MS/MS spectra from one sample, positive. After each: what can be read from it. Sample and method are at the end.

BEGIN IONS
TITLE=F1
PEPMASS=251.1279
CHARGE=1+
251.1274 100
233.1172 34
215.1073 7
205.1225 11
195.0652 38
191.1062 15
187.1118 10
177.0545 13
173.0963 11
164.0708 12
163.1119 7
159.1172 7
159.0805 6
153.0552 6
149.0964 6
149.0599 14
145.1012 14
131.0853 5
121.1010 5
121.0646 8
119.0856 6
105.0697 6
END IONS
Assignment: Likely formula C14H18O4 ([M+H]+, ion C14H19O4+). Estimated probability 0.92. Retention time: 5.5 min.
Annotated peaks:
105.0697 = C8H9+
119.0856 = C9H11+
121.0646 = C8H9O+
121.1010 = C9H13+
131.0853 = C10H11+
145.1012 = C11H13+
149.0599 = C9H9O2+
149.0964 = C10H13O+
153.0552 = C8H9O3+ (loss of C6H10O)
159.0805 = C11H11O+ (loss of C3H8O3)
159.1172 = C12H15+ (loss of C2H4O4)
163.1119 = C11H15O+ (loss of C3H4O3)
173.0963 = C12H13O+ (loss of C2H6O3)
177.0545 = C10H9O3+ (loss of C4H10O)
187.1118 = C13H15O+ (loss of CH2O2 + H2O)
191.1062 = C12H15O2+ (loss of C2H4O2)
195.0652 = C10H11O4+ (loss of C4H8)
205.1225 = C13H17O2+ (loss of CH2O2)
215.1073 = C14H15O2+ (loss of 2 H2O)
233.1172 = C14H17O3+ (loss of H2O)
251.1274 = precursor

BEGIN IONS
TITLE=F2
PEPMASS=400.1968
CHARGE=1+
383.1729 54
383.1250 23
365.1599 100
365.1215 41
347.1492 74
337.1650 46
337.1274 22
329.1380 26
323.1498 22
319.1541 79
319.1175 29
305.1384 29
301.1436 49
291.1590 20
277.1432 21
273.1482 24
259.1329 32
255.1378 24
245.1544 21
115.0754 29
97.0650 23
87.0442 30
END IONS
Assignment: Likely formula C19H26O8 ([M+NH4]+, ion C19H30NO8+). Estimated probability 0.95. Retention time: 5.5 min.
Annotated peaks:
87.0442 = C4H7O2+
97.0650 = C6H9O+
115.0754 = C6H11O2+
245.1544 = C16H21O2+
255.1378 = C17H19O2+
259.1329 = C16H19O3+
273.1482 = C17H21O3+
277.1432 = C16H21O4+
291.1590 = C17H23O4+
301.1436 = C18H21O4+ (loss of CH9NO4)
305.1384 = C17H21O5+ (loss of C2H9NO3)
319.1175 = C17H19O6+ (loss of C2H11NO2)
319.1541 = C18H23O5+ (loss of CH7NO3)
323.1498 = C17H23O6+ (loss of C2H7NO2)
329.1380 = C19H21O5+ (loss of H9NO3)
337.1274 = C17H21O7+ (loss of C2H9NO)
337.1650 = C18H25O6+ (loss of CH5NO2)
347.1492 = C19H23O6+ (loss of 2 H2O + NH3)
365.1599 = C19H25O7+ (loss of H2O + NH3)

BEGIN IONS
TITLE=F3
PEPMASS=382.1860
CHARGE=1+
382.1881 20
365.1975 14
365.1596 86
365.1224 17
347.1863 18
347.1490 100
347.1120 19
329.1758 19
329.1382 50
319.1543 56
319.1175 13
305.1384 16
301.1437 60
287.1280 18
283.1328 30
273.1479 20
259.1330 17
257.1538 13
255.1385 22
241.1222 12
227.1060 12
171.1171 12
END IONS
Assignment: Likely formula C19H24O7 ([M+NH4]+, ion C19H28NO7+). Estimated probability 0.97. Retention time: 5.5 min.
Annotated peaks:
171.1171 = C13H15+
241.1222 = C16H17O2+
255.1385 = C17H19O2+
257.1538 = C17H21O2+
259.1330 = C16H19O3+
273.1479 = C17H21O3+
283.1328 = C18H19O3+ (loss of CH9NO4)
287.1280 = C17H19O4+ (loss of C2H9NO3)
301.1437 = C18H21O4+ (loss of CH7NO3)
305.1384 = C17H21O5+ (loss of C2H7NO2)
319.1175 = C17H19O6+ (loss of C2H9NO)
319.1543 = C18H23O5+ (loss of CH5NO2)
329.1382 = C19H21O5+ (loss of 2 H2O + NH3)
347.1490 = C19H23O6+ (loss of H2O + NH3)
365.1596 = C19H25O7+ (loss of NH3)
382.1881 = precursor

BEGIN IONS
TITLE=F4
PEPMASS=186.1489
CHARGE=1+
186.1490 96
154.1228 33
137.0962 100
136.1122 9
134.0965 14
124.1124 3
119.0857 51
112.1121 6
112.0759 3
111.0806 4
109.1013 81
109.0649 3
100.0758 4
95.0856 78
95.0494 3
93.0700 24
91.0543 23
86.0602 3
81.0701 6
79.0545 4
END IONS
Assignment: The ion is C10H20NO2+. Estimated probability 1.00. Retention time: 5.7 min.
Annotated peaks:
79.0545 = C6H7+
81.0701 = C6H9+
91.0543 = C7H7+ (loss of C3H13NO2)
93.0700 = C7H9+ (loss of C3H11NO2)
95.0856 = C7H11+ (loss of C3H9NO2)
100.0758 = C5H10NO+ (loss of C5H10O)
109.1013 = C8H13+ (loss of C2H7NO2)
112.1121 = C7H14N+ (loss of C3H6O2)
119.0857 = C9H11+ (loss of CH9NO2)
134.0965 = C9H12N+ (loss of CH8O2)
136.1122 = C9H14N+ (loss of CH6O2)
137.0962 = C9H13O+ (loss of CH7NO)
154.1228 = C9H16NO+ (loss of CH4O)
186.1490 = precursor

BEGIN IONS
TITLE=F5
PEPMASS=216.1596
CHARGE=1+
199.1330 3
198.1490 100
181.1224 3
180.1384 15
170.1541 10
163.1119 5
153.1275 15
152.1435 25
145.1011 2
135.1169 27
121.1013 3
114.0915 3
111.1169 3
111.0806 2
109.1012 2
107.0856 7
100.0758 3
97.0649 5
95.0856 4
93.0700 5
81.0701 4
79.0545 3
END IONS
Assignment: Level 3: related to the [M+H]+ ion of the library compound, CCCC(C)CC(CN)CC(=O)O, with +CO (+27.9949 Da). So [M+H]+ of C11H21NO3. Treat the relationship as a lead only. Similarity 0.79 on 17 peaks. Retention time: 5.7 min.
Annotated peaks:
79.0545 = C6H7+
81.0701 = C6H9+
93.0700 = C7H9+
95.0856 = C7H11+
97.0649 = C6H9O+
100.0758 = C5H10NO+
107.0856 = C8H11+
109.1012 = C8H13+
111.0806 = C7H11O+
111.1169 = C8H15+
135.1169 = C10H15+ (loss of CH7NO3)
152.1435 = C10H18N+ (loss of CH2O2 + H2O)
153.1275 = C10H17O+ (loss of CH5NO2)
163.1119 = C11H15O+ (loss of 2 H2O + NH3)
170.1541 = C10H20NO+ (loss of CH2O2)
180.1384 = C11H18NO+ (loss of 2 H2O)
181.1224 = C11H17O2+ (loss of H2O + NH3)
198.1490 = C11H20NO2+ (loss of H2O)
199.1330 = C11H19O3+ (loss of NH3)

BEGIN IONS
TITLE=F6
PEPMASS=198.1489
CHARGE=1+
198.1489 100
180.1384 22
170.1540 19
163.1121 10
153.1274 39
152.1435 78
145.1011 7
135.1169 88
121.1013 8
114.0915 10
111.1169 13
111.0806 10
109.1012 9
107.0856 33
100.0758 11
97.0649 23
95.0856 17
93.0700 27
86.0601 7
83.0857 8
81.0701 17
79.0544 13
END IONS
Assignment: The ion is C11H20NO2+. Estimated probability 1.00. Retention time: 5.7 min.
Annotated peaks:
79.0544 = C6H7+
81.0701 = C6H9+
83.0857 = C6H11+
86.0601 = C4H8NO+
93.0700 = C7H9+
95.0856 = C7H11+
97.0649 = C6H9O+
100.0758 = C5H10NO+ (loss of C6H10O)
107.0856 = C8H11+ (loss of C3H9NO2)
109.1012 = C8H13+ (loss of C3H7NO2)
111.0806 = C7H11O+ (loss of C4H9NO)
111.1169 = C8H15+ (loss of C3H5NO2)
114.0915 = C6H12NO+ (loss of C5H8O)
121.1013 = C9H13+ (loss of C2H7NO2)
135.1169 = C10H15+ (loss of CH5NO2)
145.1011 = C11H13+ (loss of 2 H2O + NH3)
152.1435 = C10H18N+ (loss of CH2O2)
153.1274 = C10H17O+ (loss of CH3NO)
163.1121 = C11H15O+ (loss of H2O + NH3)
170.1540 = C10H20NO+ (loss of CO)
180.1384 = C11H18NO+ (loss of H2O)
198.1489 = precursor

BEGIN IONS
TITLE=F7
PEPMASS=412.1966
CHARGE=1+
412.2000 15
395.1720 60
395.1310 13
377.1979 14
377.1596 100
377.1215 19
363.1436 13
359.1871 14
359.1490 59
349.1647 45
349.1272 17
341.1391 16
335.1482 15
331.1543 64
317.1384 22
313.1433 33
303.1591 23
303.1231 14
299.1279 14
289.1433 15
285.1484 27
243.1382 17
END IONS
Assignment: Likely formula C20H26O8 ([M+NH4]+, ion C20H30NO8+). Estimated probability 0.97. Retention time: 5.7 min.
Annotated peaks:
243.1382 = C16H19O2+
285.1484 = C18H21O3+
289.1433 = C17H21O4+
299.1279 = C18H19O4+
303.1231 = C17H19O5+
303.1591 = C18H23O4+
313.1433 = C19H21O4+ (loss of CH9NO4)
317.1384 = C18H21O5+ (loss of C2H9NO3)
331.1543 = C19H23O5+ (loss of CH7NO3)
335.1482 = C18H23O6+ (loss of C2H7NO2)
341.1391 = C20H21O5+ (loss of H9NO3)
349.1647 = C19H25O6+ (loss of CH5NO2)
359.1490 = C20H23O6+ (loss of 2 H2O + NH3)
363.1436 = C19H23O7+ (loss of CH7NO)
377.1596 = C20H25O7+ (loss of H2O + NH3)
412.2000 = precursor

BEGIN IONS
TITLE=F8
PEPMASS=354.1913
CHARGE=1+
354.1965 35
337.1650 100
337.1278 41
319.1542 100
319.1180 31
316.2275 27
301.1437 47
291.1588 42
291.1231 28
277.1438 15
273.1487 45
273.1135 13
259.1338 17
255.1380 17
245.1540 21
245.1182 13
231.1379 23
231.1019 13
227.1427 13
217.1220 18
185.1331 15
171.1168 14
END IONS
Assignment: Likely formula C18H24O6 ([M+NH4]+, ion C18H28NO6+). Estimated probability 0.97. Retention time: 5.7 min.
Annotated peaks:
171.1168 = C13H15+
185.1331 = C14H17+
217.1220 = C14H17O2+
227.1427 = C16H19O+
231.1379 = C15H19O2+
245.1182 = C15H17O3+
245.1540 = C16H21O2+
255.1380 = C17H19O2+ (loss of CH9NO4)
259.1338 = C16H19O3+ (loss of C2H9NO3)
273.1487 = C17H21O3+ (loss of CH7NO3)
277.1438 = C16H21O4+ (loss of C2H7NO2)
291.1231 = C16H19O5+ (loss of C2H9NO)
291.1588 = C17H23O4+ (loss of CH5NO2)
301.1437 = C18H21O4+ (loss of 2 H2O + NH3)
319.1542 = C18H23O5+ (loss of H2O + NH3)
337.1650 = C18H25O6+ (loss of NH3)

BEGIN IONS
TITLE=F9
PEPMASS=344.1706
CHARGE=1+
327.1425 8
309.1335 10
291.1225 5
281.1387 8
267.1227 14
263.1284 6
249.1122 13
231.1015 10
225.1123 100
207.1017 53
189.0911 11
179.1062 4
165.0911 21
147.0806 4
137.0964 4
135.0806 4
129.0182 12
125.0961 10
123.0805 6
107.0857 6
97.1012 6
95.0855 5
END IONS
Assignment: Likely formula C16H22O7 ([M+NH4]+, ion C16H26NO7+). Estimated probability 1.00. Retention time: 5.8 min.
Annotated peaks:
95.0855 = C7H11+
97.1012 = C7H13+
107.0857 = C8H11+
123.0805 = C8H11O+
125.0961 = C8H13O+
129.0182 = C5H5O4+
135.0806 = C9H11O+
147.0806 = C10H11O+
165.0911 = C10H13O2+
179.1062 = C11H15O2+
189.0911 = C12H13O2+
207.1017 = C12H15O3+
225.1123 = C12H17O4+
231.1015 = C14H15O3+
249.1122 = C14H17O4+ (loss of C2H9NO3)
263.1284 = C15H19O4+ (loss of CH7NO3)
267.1227 = C14H19O5+ (loss of C2H7NO2)
281.1387 = C15H21O5+ (loss of CH5NO2)
291.1225 = C16H19O5+ (loss of 2 H2O + NH3)
309.1335 = C16H21O6+ (loss of H2O + NH3)

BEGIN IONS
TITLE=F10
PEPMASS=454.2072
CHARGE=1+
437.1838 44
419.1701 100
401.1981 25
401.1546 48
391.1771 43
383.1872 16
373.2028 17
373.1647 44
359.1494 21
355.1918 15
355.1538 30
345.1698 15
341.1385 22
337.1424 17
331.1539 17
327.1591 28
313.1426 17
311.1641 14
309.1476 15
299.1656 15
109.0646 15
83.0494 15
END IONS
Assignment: Likely formula C22H28O9 ([M+NH4]+, ion C22H32NO9+). Estimated probability 0.95. Retention time: 5.8 min.
Annotated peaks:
83.0494 = C5H7O+
109.0646 = C7H9O+
311.1641 = C20H23O3+
327.1591 = C20H23O4+
331.1539 = C19H23O5+
341.1385 = C20H21O5+
345.1698 = C20H25O5+
355.1538 = C21H23O5+ (loss of CH9NO4)
359.1494 = C20H23O6+ (loss of C2H9NO3)
373.1647 = C21H25O6+ (loss of CH7NO3)
419.1701 = C22H27O8+ (loss of H2O + NH3)

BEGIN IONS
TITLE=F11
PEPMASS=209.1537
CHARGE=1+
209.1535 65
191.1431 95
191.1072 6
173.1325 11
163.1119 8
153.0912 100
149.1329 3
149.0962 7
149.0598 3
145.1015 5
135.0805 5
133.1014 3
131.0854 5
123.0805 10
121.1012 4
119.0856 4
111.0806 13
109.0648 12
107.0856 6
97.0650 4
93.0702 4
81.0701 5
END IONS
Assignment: The ion is C13H21O2+. Estimated probability 1.00. Retention time: 5.8 min.
Annotated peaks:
81.0701 = C6H9+
93.0702 = C7H9+
107.0856 = C8H11+
109.0648 = C7H9O+
111.0806 = C7H11O+ (loss of C6H10O)
121.1012 = C9H13+ (loss of C4H8O2)
123.0805 = C8H11O+ (loss of C5H10O)
131.0854 = C10H11+ (loss of C3H10O2)
135.0805 = C9H11O+ (loss of C4H10O)
145.1015 = C11H13+ (loss of C2H8O2)
149.0962 = C10H13O+ (loss of C3H8O)
153.0912 = C9H13O2+ (loss of C4H8)
163.1119 = C11H15O+ (loss of C2H6O)
173.1325 = C13H17+ (loss of 2 H2O)
191.1431 = C13H19O+ (loss of H2O)
209.1535 = precursor
Chance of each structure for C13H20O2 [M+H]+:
0.07 CC(=O)C=CC12OC1(C)CCCC2(C)C
0.03 hydroxy-beta-ionone, CC(=O)C=CC1=C(C)CC(O)CC1(C)C
0.90 other

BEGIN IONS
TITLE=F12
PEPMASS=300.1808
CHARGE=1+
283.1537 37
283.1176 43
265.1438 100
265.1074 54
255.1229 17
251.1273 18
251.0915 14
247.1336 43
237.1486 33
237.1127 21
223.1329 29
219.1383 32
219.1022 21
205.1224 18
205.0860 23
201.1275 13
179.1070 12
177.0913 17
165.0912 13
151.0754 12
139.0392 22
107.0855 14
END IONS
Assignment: Likely formula C15H22O5 ([M+NH4]+, ion C15H26NO5+). Estimated probability 1.00. Retention time: 5.8 min.
Annotated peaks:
107.0855 = C8H11+
139.0392 = C7H7O3+
151.0754 = C9H11O2+
165.0912 = C10H13O2+
179.1070 = C11H15O2+
201.1275 = C14H17O+ (loss of CH9NO4)
205.0860 = C12H13O3+ (loss of C3H13NO2)
205.1224 = C13H17O2+ (loss of C2H9NO3)
219.1022 = C13H15O3+ (loss of C2H11NO2)
219.1383 = C14H19O2+ (loss of CH7NO3)
223.1329 = C13H19O3+ (loss of C2H7NO2)
237.1127 = C13H17O4+ (loss of C2H9NO)
237.1486 = C14H21O3+ (loss of CH5NO2)
247.1336 = C15H19O3+ (loss of 2 H2O + NH3)
251.1273 = C14H19O4+ (loss of CH7NO)
255.1229 = C13H19O5+ (loss of C2H7N)
265.1438 = C15H21O4+ (loss of H2O + NH3)
283.1537 = C15H23O5+ (loss of NH3)
Chance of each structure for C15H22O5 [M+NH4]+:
0.27 artemisinin, CC1CCC2C(C)C(=O)OC3OC4(C)CCC1C32OO4
0.07 CC1C(=O)OC2OC3(C)CCC4(O)C(C)CCC1C24O3
0.07 CC1CCC2C(C)C(=O)OC2C(C)(C=O)C1CC(=O)O
0.06 3,4-dimethyl-5-carboxypropyl-2-furanpentanoic acid, Cc1c(CCCCC(=O)O)oc(CCCC(=O)O)c1C
0.05 3,4-dimethyl-5-carboxyethyl-2-furanhexanoic acid, Cc1c(CCCCCC(=O)O)oc(CCC(=O)O)c1C
0.48 other

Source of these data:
Source given for the study: Ocean Environmental Samples
Instrument: Q Exactive
Sample: method: Q Exactive
Data set: 220420 EcoHABMBARI0421 EnvMetabOrbi
Keywords: Ocean
